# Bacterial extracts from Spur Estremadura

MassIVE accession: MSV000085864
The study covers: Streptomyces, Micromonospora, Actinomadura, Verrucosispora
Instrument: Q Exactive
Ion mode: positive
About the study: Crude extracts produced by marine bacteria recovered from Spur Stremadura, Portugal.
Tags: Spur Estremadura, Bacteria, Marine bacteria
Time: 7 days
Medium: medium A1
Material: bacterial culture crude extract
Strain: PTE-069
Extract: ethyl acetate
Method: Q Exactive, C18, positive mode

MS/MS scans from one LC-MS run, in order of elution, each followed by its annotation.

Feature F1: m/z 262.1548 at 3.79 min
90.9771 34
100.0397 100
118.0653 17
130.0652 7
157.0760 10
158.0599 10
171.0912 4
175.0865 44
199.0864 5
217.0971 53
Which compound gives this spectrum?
Tentative composition C14H20N3O2+. This ion alone may not settle the call.
Peak formulas, by exact mass: 100.0397: C4H6NO2+; 118.0653: C8H8N+; 130.0652: C9H8N+; 157.0760: C10H9N2+; 158.0599: C10H8NO+; 171.0912: C11H11N2+ (C3H9NO2 lost); 175.0865: C10H11N2O+ (C4H9NO lost); 199.0864: C12H11N2O+ (C2H9NO lost); 217.0971: C12H13N2O2+ (C2H7N lost)

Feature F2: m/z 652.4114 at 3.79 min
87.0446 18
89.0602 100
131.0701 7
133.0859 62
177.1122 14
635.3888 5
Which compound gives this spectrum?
[M+NH4]+ of C28H58O15. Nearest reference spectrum HO-PEG14-OH, OCCOCCOCCOCCOCCOCCOCCOCCOCCOCCOCCOCCOCCOCCO; the fit is partial, so an isomer is as likely.
Peak formulas, by exact mass: 87.0446: C4H7O2+; 89.0602: C4H9O2+; 131.0701: C6H11O3+; 133.0859: C6H13O3+; 177.1122: C8H17O4+; 635.3888: C28H59O15+ (NH3 lost)

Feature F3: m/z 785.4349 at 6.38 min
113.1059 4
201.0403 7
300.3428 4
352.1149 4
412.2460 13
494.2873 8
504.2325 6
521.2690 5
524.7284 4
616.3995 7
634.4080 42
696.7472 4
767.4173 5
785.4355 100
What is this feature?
C44H62N2NaO9+; most likely C44H62N2O9 as [M+Na]+. No structure assigned.
Peak formulas, by exact mass: 201.0403: C8H9O6+; 352.1149: C18H19NNaO5+; 412.2460: C23H35NNaO4+; 494.2873: C28H41NNaO5+; 504.2325: C25H37NaO9+•; 521.2690: C33H38NaO4+; 785.4355: C44H62N2NaO9+ precursor

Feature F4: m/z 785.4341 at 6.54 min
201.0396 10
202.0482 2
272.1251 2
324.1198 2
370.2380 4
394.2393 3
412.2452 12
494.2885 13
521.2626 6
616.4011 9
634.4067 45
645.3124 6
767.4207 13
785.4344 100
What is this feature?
C44H62N2NaO9+; most likely C44H62N2O9 as [M+Na]+. No structure assigned.
Peak formulas, by exact mass: 201.0396: C8H9O6+; 202.0482: C9H9NNaO3+; 272.1251: C14H19NNaO3+; 324.1198: C17H19NNaO4+; 370.2380: C23H32NO3+; 394.2393: C25H32NO3+; 412.2452: C23H35NNaO4+; 616.4011: C39H54NO5+; 634.4067: C37H57NNaO6+; 645.3124: C35H46N2NaO8+; 785.4344: C44H62N2NaO9+ precursor

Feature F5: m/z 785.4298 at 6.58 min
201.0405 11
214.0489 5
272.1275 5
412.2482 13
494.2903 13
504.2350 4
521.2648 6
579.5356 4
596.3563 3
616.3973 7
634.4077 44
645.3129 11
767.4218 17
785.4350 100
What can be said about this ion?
C44H62N2NaO9+; most likely C44H62N2O9 as [M+Na]+. No structure assigned.
Peak formulas, by exact mass: 201.0405: C8H9O6+; 272.1275: C16H18NO3+; 504.2350: C28H35NNaO6+; 634.4077: C37H57NNaO6+; 645.3129: C35H46N2NaO8+; 767.4218: C44H60N2NaO8+ (H2O lost); 785.4350: C44H62N2NaO9+ precursor

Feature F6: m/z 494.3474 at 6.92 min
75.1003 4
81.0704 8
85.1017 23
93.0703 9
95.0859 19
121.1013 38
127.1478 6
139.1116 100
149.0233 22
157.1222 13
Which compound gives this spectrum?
The ion is C28H48NO6+.
Peak formulas, by exact mass: 81.0704: C6H9+; 85.1017: C6H13+; 93.0703: C7H9+; 95.0859: C7H11+; 121.1013: C9H13+; 127.1478: C9H19+; 139.1116: C9H15O+; 149.0233: C8H5O3+; 157.1222: C9H17O2+

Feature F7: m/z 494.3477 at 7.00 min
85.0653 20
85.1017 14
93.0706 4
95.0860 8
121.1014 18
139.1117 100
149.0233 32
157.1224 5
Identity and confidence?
The ion is C28H48NO6+.
Peak formulas, by exact mass: 85.0653: C5H9O+; 85.1017: C6H13+; 93.0706: C7H9+; 95.0860: C7H11+; 121.1014: C9H13+; 139.1117: C9H15O+; 149.0233: C8H5O3+; 157.1224: C9H17O2+

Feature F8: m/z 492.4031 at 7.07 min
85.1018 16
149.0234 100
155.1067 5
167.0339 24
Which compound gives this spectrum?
C30H54NO4+; most likely C30H50O4 as [M+NH4]+. No structure assigned. Class: Benzene and substituted derivatives.
Peak formulas, by exact mass: 85.1018: C6H13+; 149.0234: C8H5O3+; 155.1067: C9H15O2+; 167.0339: C8H7O4+
Chance of each structure for C30H50O4 [M+NH4]+: Diundecyl phthalate, CCCCCCCCCCCOC(=O)c1ccccc1C(=O)OCCCCCCCCCCC: 0.04; bis(9-methyldecyl) benzene-1,4-dicarboxylate, CC(C)CCCCCCCCOC(=O)c1ccc(C(=O)OCCCCCCCCC(C)C)cc1: 0.03; CCCCCCCCCCCCOC(=O)c1ccc(C(=O)OCCCCCCCCCC)cc1 (in silico): 0.03; not listed: 0.90

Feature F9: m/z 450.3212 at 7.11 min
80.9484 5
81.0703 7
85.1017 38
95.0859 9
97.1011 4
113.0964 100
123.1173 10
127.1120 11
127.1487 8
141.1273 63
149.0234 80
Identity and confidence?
The ion is C26H44NO5+. Class: Benzene and substituted derivatives.
Peak formulas, by exact mass: 81.0703: C6H9+; 85.1017: C6H13+; 95.0859: C7H11+; 97.1011: C7H13+; 113.0964: C7H13O+; 123.1173: C9H15+; 127.1120: C8H15O+; 127.1487: C9H19+; 141.1273: C9H17O+; 149.0234: C8H5O3+

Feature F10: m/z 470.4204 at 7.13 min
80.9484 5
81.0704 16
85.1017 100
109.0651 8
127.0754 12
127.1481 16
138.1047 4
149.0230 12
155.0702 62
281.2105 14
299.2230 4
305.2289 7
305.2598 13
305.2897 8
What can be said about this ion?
The ion is C28H56NO4+. Class: Fatty Acyls.
Peak formulas, by exact mass: 81.0704: C6H9+; 85.1017: C6H13+; 109.0651: C7H9O+; 127.0754: C7H11O2+; 127.1481: C9H19+; 155.0702: C8H11O3+; 299.2230: C17H31O4+

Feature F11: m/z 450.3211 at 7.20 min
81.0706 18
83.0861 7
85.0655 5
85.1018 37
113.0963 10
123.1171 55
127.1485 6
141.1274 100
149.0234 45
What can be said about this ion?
The ion is C26H44NO5+. Class: Benzene and substituted derivatives.
Peak formulas, by exact mass: 81.0706: C6H9+; 83.0861: C6H11+; 85.0655: C5H9O+; 85.1018: C6H13+; 113.0963: C7H13O+; 123.1171: C9H15+; 127.1485: C9H19+; 141.1274: C9H17O+; 149.0234: C8H5O3+

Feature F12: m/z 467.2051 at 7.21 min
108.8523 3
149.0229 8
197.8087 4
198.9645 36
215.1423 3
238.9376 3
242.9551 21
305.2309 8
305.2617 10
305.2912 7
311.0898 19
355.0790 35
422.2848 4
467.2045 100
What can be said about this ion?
Unknown.

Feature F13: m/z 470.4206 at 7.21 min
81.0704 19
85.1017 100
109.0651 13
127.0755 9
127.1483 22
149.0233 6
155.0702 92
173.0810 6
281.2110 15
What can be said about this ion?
The ion is C28H56NO4+. Class: Fatty Acyls.
Peak formulas, by exact mass: 81.0704: C6H9+; 85.1017: C6H13+; 109.0651: C7H9O+; 127.0755: C7H11O2+; 127.1483: C9H19+; 155.0702: C8H11O3+; 173.0810: C8H13O4+

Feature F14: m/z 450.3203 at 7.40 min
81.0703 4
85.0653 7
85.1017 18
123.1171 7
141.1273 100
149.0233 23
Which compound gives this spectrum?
C26H44NO5+; most likely C26H40O5 as [M+NH4]+. No structure assigned. Class: Benzene and substituted derivatives.
Peak formulas, by exact mass: 81.0703: C6H9+; 85.0653: C5H9O+; 85.1017: C6H13+; 123.1171: C9H15+; 141.1273: C9H17O+; 149.0233: C8H5O3+

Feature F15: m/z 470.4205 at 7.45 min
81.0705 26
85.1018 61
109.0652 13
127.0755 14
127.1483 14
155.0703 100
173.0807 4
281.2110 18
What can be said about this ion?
The ion is C28H56NO4+. Class: Fatty Acyls.
Peak formulas, by exact mass: 81.0705: C6H9+; 85.1018: C6H13+; 109.0652: C7H9O+; 127.0755: C7H11O2+; 127.1483: C9H19+; 155.0703: C8H11O3+; 173.0807: C8H13O4+

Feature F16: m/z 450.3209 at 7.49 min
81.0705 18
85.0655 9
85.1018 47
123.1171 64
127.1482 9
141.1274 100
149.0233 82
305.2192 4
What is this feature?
C26H44NO5+; most likely C26H40O5 as [M+NH4]+. No structure assigned. Class: Benzene and substituted derivatives.
Peak formulas, by exact mass: 81.0705: C6H9+; 85.0655: C5H9O+; 85.1018: C6H13+; 123.1171: C9H15+; 127.1482: C9H19+; 141.1274: C9H17O+; 149.0233: C8H5O3+

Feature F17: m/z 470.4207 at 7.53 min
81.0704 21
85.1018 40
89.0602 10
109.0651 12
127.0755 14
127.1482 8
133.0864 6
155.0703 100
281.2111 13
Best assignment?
The ion is C28H56NO4+. Class: Fatty Acyls.
Peak formulas, by exact mass: 81.0704: C6H9+; 85.1018: C6H13+; 109.0651: C7H9O+; 127.0755: C7H11O2+; 127.1482: C9H19+; 155.0703: C8H11O3+

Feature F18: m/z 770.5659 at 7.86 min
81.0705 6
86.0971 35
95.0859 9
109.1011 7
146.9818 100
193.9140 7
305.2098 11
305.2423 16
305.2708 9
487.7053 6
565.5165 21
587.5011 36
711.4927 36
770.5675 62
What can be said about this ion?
[M+Na]+ of PC 33:0, C41H82NO8P.
Peak formulas, by exact mass: 81.0705: C6H9+; 86.0971: C5H12N+; 95.0859: C7H11+; 109.1011: C8H13+; 146.9818: C2H5NaO4P+; 305.2098: C17H30NaO3+; 565.5165: C34H70NaO4+; 711.4927: C38H73NaO8P+ (C3H9N lost); 770.5675: C41H82NNaO8P+ precursor
